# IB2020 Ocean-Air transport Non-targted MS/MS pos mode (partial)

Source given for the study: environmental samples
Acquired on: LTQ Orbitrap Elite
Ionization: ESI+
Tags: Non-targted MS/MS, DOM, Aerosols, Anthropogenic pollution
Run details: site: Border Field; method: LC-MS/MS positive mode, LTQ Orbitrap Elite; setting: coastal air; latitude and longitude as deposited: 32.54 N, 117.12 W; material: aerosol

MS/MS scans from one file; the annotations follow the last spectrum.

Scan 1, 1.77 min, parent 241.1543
65.0450/1
96.0804/6 (C6H10N+)
110.0598/2 (C6H8NO+)
111.0439/5 (C6H7O2+)
113.1076/2 (C6H13N2+)
114.0907/15 (C6H12NO+)
128.0700/4 (C6H10NO2+)
194.1185/2
206.1169/9 (C12H16NO2+)
213.1597/2 (C11H21N2O2+)
223.0585/2
223.1436/27 (C12H19N2O2+)
224.1274/19 (C12H18NO3+)
241.1540/100 (C12H21N2O3+ precursor)
Scan 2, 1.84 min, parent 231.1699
86.0960/13 (C5H12N+)
128.0702/10 (C6H10NO2+)
196.1328/32 (C11H18NO2+)
214.1433/100 (C11H20NO3+)
231.1691/14 (C11H23N2O3+ precursor)
Scan 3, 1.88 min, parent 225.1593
85.0644/4 (C5H9O+)
96.0803/3 (C6H10N+)
98.0960/53 (C6H12N+)
113.0594/7 (C6H9O2+)
113.1073/4 (C6H13N2+)
179.0694/2
179.1062/3 (C11H15O2+)
196.1343/3
207.0642/3
207.1512/4
208.1327/10 (C12H18NO2+)
225.1596/100 (C12H21N2O2+ precursor)

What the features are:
1 (241.1543): Ion formula C12H21N2O3+; adduct and structure open.
2 (231.1699): Likely formula C11H22N2O3 ([M+H]+, ion C11H23N2O3+). Likely class: Fatty Acyls. (p = 0.72).
Chance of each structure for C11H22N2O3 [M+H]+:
- 14% NC(=O)CCCCC(=O)NCCCCCO (in silico)
- 86% not listed
3 (225.1593): Ion formula C12H21N2O2+; adduct and structure open.
